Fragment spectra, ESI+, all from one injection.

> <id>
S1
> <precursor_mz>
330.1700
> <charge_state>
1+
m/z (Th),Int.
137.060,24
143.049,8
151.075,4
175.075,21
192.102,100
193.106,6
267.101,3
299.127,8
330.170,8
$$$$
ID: Putatively Reticuline (C19H23NO4, [M+H]+): COc1ccc(CC2c3cc(O)c(OC)cc3CCN2C)cc1O. Belongs to Isoquinolines and derivatives. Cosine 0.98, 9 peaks. Retention time: 1.7 min.
Peaks: m/z 330.170 C19H24NO4+ precursor | m/z 267.101 C17H15O3+ (loss of C2H9NO) | m/z 192.102 C11H14NO2+ (loss of C8H10O2) | m/z 175.075 C11H11O2+ (loss of C8H13NO2) | m/z 151.075 C9H11O2+ (loss of C10H13NO2) | m/z 143.049 C10H7O+ (loss of C9H17NO3) | m/z 137.060 C8H9O2+ (loss of C11H15NO2)

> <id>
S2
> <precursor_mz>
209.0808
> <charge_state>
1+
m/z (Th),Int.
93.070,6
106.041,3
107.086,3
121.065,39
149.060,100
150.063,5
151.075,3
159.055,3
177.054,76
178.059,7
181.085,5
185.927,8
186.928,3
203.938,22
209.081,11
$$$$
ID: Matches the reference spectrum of Genipin. Formula C11H14O5, ion [M+H-H2O]+, structure COC(=O)C1=COC(O)C2C(CO)=CCC12. Retention time: 2.0 min.
Peaks: m/z 209.081 C11H13O4+ precursor | m/z 177.054 C10H9O3+ (loss of CH4O) | m/z 149.060 C9H9O2+ (loss of C2H4O2) | m/z 121.065 C8H9O+ (loss of C3H4O3) | m/z 93.070 C7H9+ (loss of C4H4O4)

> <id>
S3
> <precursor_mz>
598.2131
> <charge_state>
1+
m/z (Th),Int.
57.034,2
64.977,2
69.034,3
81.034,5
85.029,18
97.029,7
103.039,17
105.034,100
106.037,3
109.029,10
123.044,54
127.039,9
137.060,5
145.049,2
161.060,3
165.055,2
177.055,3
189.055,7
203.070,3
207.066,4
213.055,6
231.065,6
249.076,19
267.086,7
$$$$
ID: Level 2: C27H32O14 | [M+NH4]+ | OC1C(O)CCC(O)C1(O)C(=O)OCc1cc(O)ccc1OC1OC(COC(=O)c2ccccc2)C(O)C(O)C1O Regioisomers cannot be ruled out by MS2. Belongs to Organic oxygen compounds / Organooxygen compounds. Retention time: 2.3 min.
Peaks: m/z 267.086 C13H15O6+ | m/z 249.076 C13H13O5+ | m/z 231.065 C13H11O4+ | m/z 213.055 C13H9O3+ | m/z 207.066 C11H11O4+ | m/z 203.070 C12H11O3+ | m/z 189.055 C11H9O3+ | m/z 177.055 C10H9O3+ | m/z 165.055 C9H9O3+ | m/z 161.060 C10H9O2+ | m/z 145.049 C6H9O4+ | m/z 137.060 C8H9O2+ | m/z 127.039 C6H7O3+ | m/z 123.044 C7H7O2+ | m/z 109.029 C6H5O2+ | m/z 105.034 C7H5O+ | m/z 103.039 C4H7O3+ | m/z 97.029 C5H5O2+ | m/z 85.029 C4H5O2+ | m/z 81.034 C5H5O+ | m/z 69.034 C4H5O+ | m/z 57.034 C3H5O+

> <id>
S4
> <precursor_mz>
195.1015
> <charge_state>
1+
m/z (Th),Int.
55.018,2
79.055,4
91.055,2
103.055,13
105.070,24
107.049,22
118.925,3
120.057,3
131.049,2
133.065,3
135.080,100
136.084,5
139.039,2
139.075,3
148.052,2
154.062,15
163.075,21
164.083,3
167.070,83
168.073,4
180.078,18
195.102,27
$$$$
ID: Tentative: 4-Allyl-2,6-dimethoxyphenol (C11H14O3, [M+H]+), C=CCc1cc(OC)c(O)c(OC)c1, or a close isomer. Class: Benzenoids / Phenols. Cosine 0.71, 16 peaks. Retention time: 2.3 min.
Peaks: m/z 195.102 C11H15O3+ precursor | m/z 180.078 C10H12O3+• | m/z 167.070 C9H11O3+ (loss of C2H4) | m/z 163.075 C10H11O2+ (loss of CH4O) | m/z 154.062 C8H10O3+• | m/z 139.039 C7H7O3+ (loss of C4H8) | m/z 135.080 C9H11O+ (loss of C2H4O2) | m/z 133.065 C9H9O+ (loss of C2H6O2) | m/z 131.049 C9H7O+ (loss of C2H8O2) | m/z 107.049 C7H7O+ (loss of C4H8O2) | m/z 105.070 C8H9+ (loss of C3H6O3) | m/z 103.055 C8H7+ (loss of C3H8O3) | m/z 91.055 C7H7+ (loss of C4H8O3) | m/z 79.055 C6H7+ (loss of C5H8O3) | m/z 55.018 C3H3O+ (loss of C8H12O2)

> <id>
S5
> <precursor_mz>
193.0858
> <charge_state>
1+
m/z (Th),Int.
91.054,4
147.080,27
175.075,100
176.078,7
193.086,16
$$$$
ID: Level 2: 5-Methylmellein | C11H12O3 | [M+H]+ | Cc1ccc(O)c2c1CC(C)OC2=O. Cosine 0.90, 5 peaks. Retention time: 2.6 min.
Peaks: m/z 193.086 C11H13O3+ precursor | m/z 175.075 C11H11O2+ (loss of H2O) | m/z 147.080 C10H11O+ (loss of CH2O2) | m/z 91.054 C7H7+ benzyl/tropylium

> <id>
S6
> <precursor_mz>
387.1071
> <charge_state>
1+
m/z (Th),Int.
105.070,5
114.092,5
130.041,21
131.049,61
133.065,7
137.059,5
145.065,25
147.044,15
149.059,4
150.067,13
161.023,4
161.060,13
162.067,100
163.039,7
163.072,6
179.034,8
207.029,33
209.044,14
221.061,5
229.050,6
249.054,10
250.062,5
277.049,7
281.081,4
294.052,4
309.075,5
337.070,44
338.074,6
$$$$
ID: C20H18O8, seen as [M+H]+. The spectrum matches Cleomiscosin A, COc1cc(C2Oc3c(OC)cc4ccc(=O)oc4c3OC2CO)ccc1O (MSI level 2). Class: Coumarinolignans. Retention time: 2.9 min.
Peaks: m/z 337.070 C19H13O6+ (loss of CH6O2) | m/z 309.075 C18H13O5+ (loss of C2H6O3) | m/z 281.081 C17H13O4+ (loss of C3H6O4) | m/z 277.049 C17H9O4+ (loss of C3H10O4) | m/z 249.054 C16H9O3+ (loss of C4H10O5) | m/z 229.050 C13H9O4+ (loss of C7H10O4) | m/z 221.061 C15H9O2+ (loss of C5H10O6) | m/z 209.044 C10H9O5+ (loss of C10H10O3) | m/z 207.029 C10H7O5+ (loss of C10H12O3) | m/z 179.034 C9H7O4+ | m/z 163.039 C9H7O3+ | m/z 162.067 C10H10O2+• | m/z 161.060 C10H9O2+ | m/z 161.023 C9H5O3+ | m/z 150.067 C9H10O2+• | m/z 149.059 C9H9O2+ | m/z 147.044 C9H7O2+ | m/z 145.065 C10H9O+ | m/z 137.059 C8H9O2+ | m/z 133.065 C9H9O+ | m/z 131.049 C9H7O+ | m/z 130.041 C9H6O+• | m/z 105.070 C8H9+

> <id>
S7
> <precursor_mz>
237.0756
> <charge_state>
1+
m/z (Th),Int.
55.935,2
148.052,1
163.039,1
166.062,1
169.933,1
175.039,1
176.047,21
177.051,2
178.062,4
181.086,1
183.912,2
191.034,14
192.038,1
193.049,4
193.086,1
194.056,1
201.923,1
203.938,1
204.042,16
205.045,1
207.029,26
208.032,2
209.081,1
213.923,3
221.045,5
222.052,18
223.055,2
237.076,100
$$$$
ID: C12H12O5, seen as [M+H]+. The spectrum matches 6,7,8-trimethoxychromen-2-one, COc1cc2ccc(=O)oc2c(OC)c1OC (MSI level 2). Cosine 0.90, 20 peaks. Retention time: 3.3 min.
Peaks: m/z 237.076 C12H13O5+ precursor | m/z 222.052 C11H10O5+• | m/z 221.045 C11H9O5+ (loss of CH4) | m/z 209.081 C11H13O4+ (loss of CO) | m/z 207.029 C10H7O5+ (loss of C2H6) | m/z 204.042 C11H8O4+• | m/z 193.049 C10H9O4+ (loss of C2H4O) | m/z 191.034 C10H7O4+ (loss of C2H6O) | m/z 181.086 C10H13O3+ (loss of C2O2) | m/z 178.062 C10H10O3+• | m/z 176.047 C10H8O3+• | m/z 175.039 C10H7O3+ (loss of C2H6O2) | m/z 163.039 C9H7O3+ (loss of C3H6O2)

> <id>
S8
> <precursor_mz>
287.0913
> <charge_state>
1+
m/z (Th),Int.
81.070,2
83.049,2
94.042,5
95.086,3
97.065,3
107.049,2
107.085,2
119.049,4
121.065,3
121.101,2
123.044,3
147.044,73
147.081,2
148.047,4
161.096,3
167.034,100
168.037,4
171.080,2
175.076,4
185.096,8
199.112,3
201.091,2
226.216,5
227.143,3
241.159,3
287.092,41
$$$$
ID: C16H14O5, [M+H]+: Sakuranetin or an isomer (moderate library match). COc1cc(O)c2c(c1)OC(c1ccc(O)cc1)CC2=O. Belongs to Flavonoids. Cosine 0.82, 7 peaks. Retention time: 4.2 min.
Peaks: m/z 287.092 C16H15O5+ precursor | m/z 167.034 C8H7O4+ (loss of C8H8O) | m/z 147.044 C9H7O2+ (loss of C7H8O3) | m/z 123.044 C7H7O2+ (loss of C9H8O3) | m/z 119.049 C8H7O+ (loss of C8H8O4) | m/z 107.049 C7H7O+ (loss of C9H8O4)

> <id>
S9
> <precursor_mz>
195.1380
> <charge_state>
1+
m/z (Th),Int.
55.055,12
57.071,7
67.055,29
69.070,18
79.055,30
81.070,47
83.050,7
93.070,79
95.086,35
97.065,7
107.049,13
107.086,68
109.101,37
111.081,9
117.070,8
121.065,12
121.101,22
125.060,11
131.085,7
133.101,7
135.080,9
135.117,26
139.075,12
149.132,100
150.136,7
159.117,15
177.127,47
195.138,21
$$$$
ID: [M+H-H2O]+ of 5-(6-Methyl-6-hydroxyheptyl)furan-2(5H)-one (C12H20O3); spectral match. CC(C)(O)CCCCCC1C=CC(=O)O1. Retention time: 4.9 min.
Peaks: m/z 195.138 C12H19O2+ precursor | m/z 177.127 C12H17O+ (loss of H2O) | m/z 159.117 C12H15+ (loss of 2 H2O) | m/z 149.132 C11H17+ (loss of CH2O2) | m/z 139.075 C8H11O2+ (loss of C4H8) | m/z 135.117 C10H15+ (loss of C2H4O2) | m/z 135.080 C9H11O+ (loss of C3H8O) | m/z 133.101 C10H13+ (loss of C2H6O2) | m/z 131.085 C10H11+ (loss of C2H8O2) | m/z 125.060 C7H9O2+ (loss of C5H10) | m/z 121.065 C8H9O+ (loss of C4H10O) | m/z 117.070 C9H9+ (loss of C3H10O2) | m/z 111.081 C7H11O+ (loss of C5H8O) | m/z 109.101 C8H13+ (loss of C4H6O2) | m/z 107.086 C8H11+ (loss of C4H8O2) | m/z 107.049 C7H7O+ (loss of C5H12O) | m/z 97.065 C6H9O+ (loss of C6H10O) | m/z 95.086 C7H11+ (loss of C5H8O2) | m/z 93.070 C7H9+ (loss of C5H10O2) | m/z 83.050 C5H7O+ (loss of C7H12O) | m/z 81.070 C6H9+ (loss of C6H10O2) | m/z 79.055 C6H7+ (loss of C6H12O2) | m/z 69.070 C5H9+ (loss of C7H10O2) | m/z 67.055 C5H7+ (loss of C7H12O2) | m/z 57.071 C4H9+ (loss of C8H10O2) | m/z 55.055 C4H7+ (loss of C8H12O2)

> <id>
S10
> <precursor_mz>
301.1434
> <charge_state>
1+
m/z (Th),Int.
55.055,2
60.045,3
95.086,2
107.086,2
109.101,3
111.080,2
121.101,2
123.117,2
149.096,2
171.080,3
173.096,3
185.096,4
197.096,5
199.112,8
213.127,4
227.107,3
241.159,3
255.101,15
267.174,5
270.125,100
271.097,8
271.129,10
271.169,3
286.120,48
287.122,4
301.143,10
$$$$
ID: C18H20O4, [M+H]+: 2,3,5,7-tetramethoxy-9,10-dihydrophenanthrene or an isomer (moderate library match). COc1cc2c(c(OC)c1)-c1cc(OC)c(OC)cc1CC2. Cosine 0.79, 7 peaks. Retention time: 5.2 min.
Peaks: m/z 301.143 C18H21O4+ precursor | m/z 286.120 C17H18O4+• | m/z 271.097 C16H15O4+ (loss of C2H6) | m/z 270.125 C17H18O3+• | m/z 255.101 C16H15O3+ (loss of C2H6O) | m/z 227.107 C15H15O2+ (loss of C3H6O2)

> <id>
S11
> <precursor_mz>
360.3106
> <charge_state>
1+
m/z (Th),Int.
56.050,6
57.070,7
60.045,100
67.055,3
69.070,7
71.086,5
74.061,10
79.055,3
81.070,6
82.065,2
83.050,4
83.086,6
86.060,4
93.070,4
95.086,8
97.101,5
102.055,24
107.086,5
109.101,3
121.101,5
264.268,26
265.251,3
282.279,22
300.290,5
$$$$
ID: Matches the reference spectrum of Cer 20:0;O3: C20H41NO4, ion [M+H]+. Sum composition; the individual chains are not resolved. Retention time: 5.4 min.
Peaks: m/z 300.290 C18H38NO2+ (loss of C2H4O2) | m/z 282.279 C18H36NO+ (loss of C2H6O3) | m/z 264.268 C18H34N+ (loss of C2H8O4) | m/z 109.101 C8H13+ | m/z 107.086 C8H11+ | m/z 102.055 C4H8NO2+ | m/z 97.101 C7H13+ | m/z 95.086 C7H11+ | m/z 93.070 C7H9+ | m/z 86.060 C4H8NO+ | m/z 83.086 C6H11+ | m/z 83.050 C5H7O+ | m/z 82.065 C5H8N+ | m/z 81.070 C6H9+ | m/z 79.055 C6H7+ | m/z 74.061 C3H8NO+ | m/z 71.086 C5H11+ | m/z 69.070 C5H9+ | m/z 67.055 C5H7+ | m/z 60.045 C2H6NO+ | m/z 57.070 C4H9+ | m/z 56.050 C3H6N+

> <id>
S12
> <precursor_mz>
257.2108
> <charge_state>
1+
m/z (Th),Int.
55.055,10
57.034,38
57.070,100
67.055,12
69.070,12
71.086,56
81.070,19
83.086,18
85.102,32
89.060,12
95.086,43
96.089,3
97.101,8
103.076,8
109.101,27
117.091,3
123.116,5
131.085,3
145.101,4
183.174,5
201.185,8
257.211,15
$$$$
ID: Lipid MG 12:0 (C15H30O4, [M+H-H2O]+), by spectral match. Retention time: 5.6 min.
Peaks: m/z 257.211 C15H29O3+ precursor | m/z 201.185 C12H25O2+ (loss of C3H4O) | m/z 183.174 C12H23O+ (loss of C3H6O2) | m/z 131.085 C10H11+ (loss of C5H18O3) | m/z 123.116 C9H15+ (loss of C6H14O3) | m/z 117.091 C6H13O2+ (loss of C9H16O) | m/z 109.101 C8H13+ (loss of C7H16O3) | m/z 103.076 C5H11O2+ (loss of C10H18O) | m/z 97.101 C7H13+ (loss of C8H16O3) | m/z 95.086 C7H11+ (loss of C8H18O3) | m/z 85.102 C6H13+ (loss of C9H16O3) | m/z 83.086 C6H11+ (loss of C9H18O3) | m/z 81.070 C6H9+ (loss of C9H20O3) | m/z 71.086 C5H11+ (loss of C10H18O3) | m/z 69.070 C5H9+ (loss of C10H20O3) | m/z 67.055 C5H7+ (loss of C10H22O3) | m/z 57.070 C4H9+ | m/z 57.034 C3H5O+ | m/z 55.055 C4H7+

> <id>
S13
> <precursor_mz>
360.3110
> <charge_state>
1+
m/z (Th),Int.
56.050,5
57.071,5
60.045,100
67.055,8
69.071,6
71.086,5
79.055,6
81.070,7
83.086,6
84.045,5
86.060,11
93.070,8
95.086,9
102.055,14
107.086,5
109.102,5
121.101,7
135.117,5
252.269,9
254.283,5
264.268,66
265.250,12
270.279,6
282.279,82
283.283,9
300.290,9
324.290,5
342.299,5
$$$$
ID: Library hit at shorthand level: Cer 20:0;O3 | C20H41NO4 | [M+H]+. Retention time: 6.1 min.
Peaks: m/z 324.290 C20H38NO2+ (loss of 2 H2O) | m/z 300.290 C18H38NO2+ (loss of C2H4O2) | m/z 282.279 C18H36NO+ (loss of C2H6O3) | m/z 270.279 C17H36NO+ (loss of C3H6O3) | m/z 264.268 C18H34N+ (loss of C2H8O4) | m/z 254.283 C17H36N+ (loss of C3H6O4) | m/z 252.269 C17H34N+ (loss of C3H8O4) | m/z 135.117 C10H15+ | m/z 109.102 C8H13+ | m/z 107.086 C8H11+ | m/z 102.055 C4H8NO2+ | m/z 95.086 C7H11+ | m/z 93.070 C7H9+ | m/z 86.060 C4H8NO+ | m/z 84.045 C4H6NO+ | m/z 83.086 C6H11+ | m/z 81.070 C6H9+ | m/z 79.055 C6H7+ | m/z 71.086 C5H11+ | m/z 69.071 C5H9+ | m/z 67.055 C5H7+ | m/z 60.045 C2H6NO+ | m/z 57.071 C4H9+ | m/z 56.050 C3H6N+

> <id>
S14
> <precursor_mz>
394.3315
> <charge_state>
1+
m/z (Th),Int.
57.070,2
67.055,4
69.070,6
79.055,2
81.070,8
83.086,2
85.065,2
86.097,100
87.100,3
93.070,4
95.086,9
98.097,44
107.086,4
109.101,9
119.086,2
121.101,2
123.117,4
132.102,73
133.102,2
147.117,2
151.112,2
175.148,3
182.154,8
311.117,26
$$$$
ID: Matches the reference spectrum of FA 18:2 amide of leucine: C24H43NO3, ion [M+H]+. Belongs to N-acyl amide. Retention time: 6.2 min.
Peaks: m/z 182.154 C11H20NO+ | m/z 175.148 C13H19+ | m/z 147.117 C11H15+ | m/z 132.102 C6H14NO2+ | m/z 123.117 C9H15+ | m/z 119.086 C9H11+ | m/z 109.101 C8H13+ | m/z 107.086 C8H11+ | m/z 98.097 C6H12N+ | m/z 95.086 C7H11+ | m/z 93.070 C7H9+ | m/z 86.097 C5H12N+ | m/z 85.065 C5H9O+ | m/z 83.086 C6H11+ | m/z 81.070 C6H9+ | m/z 79.055 C6H7+ | m/z 69.070 C5H9+ | m/z 67.055 C5H7+ | m/z 57.070 C4H9+

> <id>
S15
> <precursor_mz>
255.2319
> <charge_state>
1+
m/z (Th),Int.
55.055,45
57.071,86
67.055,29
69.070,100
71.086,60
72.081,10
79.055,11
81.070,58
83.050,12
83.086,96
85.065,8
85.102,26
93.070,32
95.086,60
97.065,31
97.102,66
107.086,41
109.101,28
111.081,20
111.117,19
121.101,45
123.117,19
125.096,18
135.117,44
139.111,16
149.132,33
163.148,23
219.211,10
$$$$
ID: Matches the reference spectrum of FA 16:1: C16H30O2, ion [M+H]+. Double-bond position and branching are not determined. Retention time: 6.6 min.
Peaks: m/z 139.111 C9H15O+ (loss of C7H16O) | m/z 135.117 C10H15+ (loss of C6H16O2) | m/z 125.096 C8H13O+ (loss of C8H18O) | m/z 123.117 C9H15+ (loss of C7H16O2) | m/z 111.117 C8H15+ (loss of C8H16O2) | m/z 111.081 C7H11O+ (loss of C9H20O) | m/z 109.101 C8H13+ (loss of C8H18O2) | m/z 107.086 C8H11+ (loss of C8H20O2) | m/z 97.102 C7H13+ (loss of C9H18O2) | m/z 97.065 C6H9O+ (loss of C10H22O) | m/z 95.086 C7H11+ (loss of C9H20O2) | m/z 93.070 C7H9+ (loss of C9H22O2) | m/z 85.102 C6H13+ (loss of C10H18O2) | m/z 85.065 C5H9O+ (loss of C11H22O) | m/z 83.086 C6H11+ (loss of C10H20O2) | m/z 83.050 C5H7O+ (loss of C11H24O) | m/z 81.070 C6H9+ (loss of C10H22O2) | m/z 79.055 C6H7+ (loss of C10H24O2) | m/z 71.086 C5H11+ (loss of C11H20O2) | m/z 69.070 C5H9+ (loss of C11H22O2) | m/z 67.055 C5H7+ (loss of C11H24O2) | m/z 57.071 C4H9+ (loss of C12H22O2) | m/z 55.055 C4H7+

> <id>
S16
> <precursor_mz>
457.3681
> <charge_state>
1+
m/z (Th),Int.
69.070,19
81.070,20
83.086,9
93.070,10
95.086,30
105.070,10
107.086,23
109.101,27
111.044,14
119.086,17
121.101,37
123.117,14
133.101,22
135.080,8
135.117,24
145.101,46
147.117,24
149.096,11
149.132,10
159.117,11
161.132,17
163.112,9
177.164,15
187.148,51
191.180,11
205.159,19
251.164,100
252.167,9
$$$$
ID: Best formula C30H48O3 as [M+H]+; not identified further. Retention time: 6.8 min.
Peaks: m/z 251.164 C15H23O3+ | m/z 205.159 C14H21O+ | m/z 191.180 C14H23+ | m/z 187.148 C14H19+ | m/z 177.164 C13H21+ | m/z 163.112 C11H15O+ | m/z 161.132 C12H17+ | m/z 159.117 C12H15+ | m/z 149.132 C11H17+ | m/z 149.096 C10H13O+ | m/z 147.117 C11H15+ | m/z 145.101 C11H13+ | m/z 135.117 C10H15+ | m/z 135.080 C9H11O+ | m/z 133.101 C10H13+ | m/z 123.117 C9H15+ | m/z 119.086 C9H11+ | m/z 111.044 C6H7O2+ | m/z 109.101 C8H13+ | m/z 107.086 C8H11+ | m/z 105.070 C8H9+ | m/z 95.086 C7H11+ | m/z 93.070 C7H9+ | m/z 83.086 C6H11+ | m/z 81.070 C6H9+ | m/z 69.070 C5H9+

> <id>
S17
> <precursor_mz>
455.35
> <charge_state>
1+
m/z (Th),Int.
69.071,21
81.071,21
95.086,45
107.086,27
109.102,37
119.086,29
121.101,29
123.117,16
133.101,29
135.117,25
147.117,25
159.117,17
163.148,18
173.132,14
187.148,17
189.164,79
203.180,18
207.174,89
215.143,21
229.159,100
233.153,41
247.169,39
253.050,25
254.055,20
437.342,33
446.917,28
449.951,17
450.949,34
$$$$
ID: Formula C30H46O3, ion [M+H]+. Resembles 3-Hydroxy-11-ursen-28,13-olide (CC1CCC23CCC4(C)C5(C)CCC6C(C)(C)C(O)CCC6(C)C5C=CC4(OC2=O)C3C1C) but not peak for peak; possibly an isomer. The spectrum does not separate it from CC(=CCCC(C)C1CCC2(C)C3=CCC4C(C)(C)C(=O)CCC4(C)C3CCC12C)C(=O)O. Retention time: 6.9 min.
Peaks: m/z 437.342 C30H45O2+ (loss of H2O) | m/z 247.169 C16H23O2+ | m/z 229.159 C16H21O+ | m/z 207.174 C14H23O+ | m/z 203.180 C15H23+ | m/z 189.164 C14H21+ | m/z 187.148 C14H19+ | m/z 173.132 C13H17+ | m/z 163.148 C12H19+ | m/z 159.117 C12H15+ | m/z 147.117 C11H15+ | m/z 135.117 C10H15+ | m/z 133.101 C10H13+ | m/z 123.117 C9H15+ | m/z 119.086 C9H11+ | m/z 109.102 C8H13+ | m/z 107.086 C8H11+ | m/z 95.086 C7H11+ | m/z 81.071 C6H9+ | m/z 69.071 C5H9+

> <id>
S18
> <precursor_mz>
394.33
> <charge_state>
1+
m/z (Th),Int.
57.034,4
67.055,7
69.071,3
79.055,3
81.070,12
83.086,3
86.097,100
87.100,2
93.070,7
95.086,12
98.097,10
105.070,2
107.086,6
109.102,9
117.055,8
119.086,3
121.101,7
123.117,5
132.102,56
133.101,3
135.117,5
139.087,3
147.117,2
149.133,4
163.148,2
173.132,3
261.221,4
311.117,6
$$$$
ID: FA 18:2 amide of leucine, C24H43NO3, [M+H]+ (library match). Retention time: 7.1 min.
Peaks: m/z 261.221 C18H29O+ (loss of C6H15NO2) | m/z 173.132 C13H17+ | m/z 163.148 C12H19+ | m/z 149.133 C11H17+ | m/z 147.117 C11H15+ | m/z 135.117 C10H15+ | m/z 133.101 C10H13+ | m/z 132.102 C6H14NO2+ | m/z 123.117 C9H15+ | m/z 119.086 C9H11+ | m/z 117.055 C5H9O3+ | m/z 109.102 C8H13+ | m/z 107.086 C8H11+ | m/z 105.070 C8H9+ | m/z 98.097 C6H12N+ | m/z 95.086 C7H11+ | m/z 93.070 C7H9+ | m/z 86.097 C5H12N+ | m/z 83.086 C6H11+ | m/z 81.070 C6H9+ | m/z 79.055 C6H7+ | m/z 69.071 C5H9+ | m/z 67.055 C5H7+ | m/z 57.034 C3H5O+

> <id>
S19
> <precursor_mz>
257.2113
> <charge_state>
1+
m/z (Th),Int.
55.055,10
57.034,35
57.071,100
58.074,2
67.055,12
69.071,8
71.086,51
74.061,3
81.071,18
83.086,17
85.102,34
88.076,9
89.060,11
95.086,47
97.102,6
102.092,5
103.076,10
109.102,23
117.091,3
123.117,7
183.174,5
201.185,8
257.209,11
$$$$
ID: Lipid MG 12:0 (C15H30O4, [M+H-H2O]+), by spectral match. Retention time: 8.1 min.
Peaks: m/z 257.209 C15H29O3+ precursor | m/z 201.185 C12H25O2+ (loss of C3H4O) | m/z 183.174 C12H23O+ (loss of C3H6O2) | m/z 123.117 C9H15+ (loss of C6H14O3) | m/z 117.091 C6H13O2+ (loss of C9H16O) | m/z 109.102 C8H13+ (loss of C7H16O3) | m/z 103.076 C5H11O2+ (loss of C10H18O) | m/z 97.102 C7H13+ (loss of C8H16O3) | m/z 95.086 C7H11+ (loss of C8H18O3) | m/z 85.102 C6H13+ (loss of C9H16O3) | m/z 83.086 C6H11+ (loss of C9H18O3) | m/z 81.071 C6H9+ (loss of C9H20O3) | m/z 71.086 C5H11+ (loss of C10H18O3) | m/z 69.071 C5H9+ (loss of C10H20O3) | m/z 67.055 C5H7+ (loss of C10H22O3) | m/z 57.071 C4H9+ | m/z 57.034 C3H5O+ | m/z 55.055 C4H7+

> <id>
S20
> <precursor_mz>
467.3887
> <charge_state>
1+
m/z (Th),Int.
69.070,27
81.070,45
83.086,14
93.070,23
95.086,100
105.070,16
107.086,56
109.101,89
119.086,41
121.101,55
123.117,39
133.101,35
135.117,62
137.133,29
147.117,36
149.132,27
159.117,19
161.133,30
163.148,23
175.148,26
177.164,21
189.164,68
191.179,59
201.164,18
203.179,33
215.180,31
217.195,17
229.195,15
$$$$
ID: 4,5,9,9,13,20,20-heptamethyl-24-oxahexacyclo[17.3.2.0<1,18>.0<4,17>.0<5,14>.0< 8,13>]tetracos-10-yl acetate, C32H52O3, [M+H-H2O]+, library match (level 2). SMILES CC(=O)OC1CCC2(C)C(CCC3(C)C2CCC2C4C5OCC4(CCC5(C)C)CCC23C)C1(C)C. Retention time: 9.2 min.
Peaks: m/z 229.195 C17H25+ | m/z 217.195 C16H25+ | m/z 215.180 C16H23+ | m/z 203.179 C15H23+ | m/z 201.164 C15H21+ | m/z 191.179 C14H23+ | m/z 189.164 C14H21+ | m/z 177.164 C13H21+ | m/z 175.148 C13H19+ | m/z 163.148 C12H19+ | m/z 161.133 C12H17+ | m/z 159.117 C12H15+ | m/z 149.132 C11H17+ | m/z 147.117 C11H15+ | m/z 137.133 C10H17+ | m/z 135.117 C10H15+ | m/z 133.101 C10H13+ | m/z 123.117 C9H15+ | m/z 119.086 C9H11+ | m/z 109.101 C8H13+ | m/z 107.086 C8H11+ | m/z 105.070 C8H9+ | m/z 95.086 C7H11+ | m/z 93.070 C7H9+ | m/z 83.086 C6H11+ | m/z 81.070 C6H9+ | m/z 69.070 C5H9+

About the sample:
Organism: Euphorbiaceae
Mass spectrometer: Q-Exactive Plus
Preparation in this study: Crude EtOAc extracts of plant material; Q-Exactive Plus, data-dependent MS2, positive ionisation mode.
Extract: ethyl acetate
Method: Q-Exactive Plus, ddMS2, positive mode
Material: plant crude extract
Setting: New Caledonia
Project: New Caledonian Euphorbiaceae part1
Keywords: euphorbiaceae, new-caledonia
Repository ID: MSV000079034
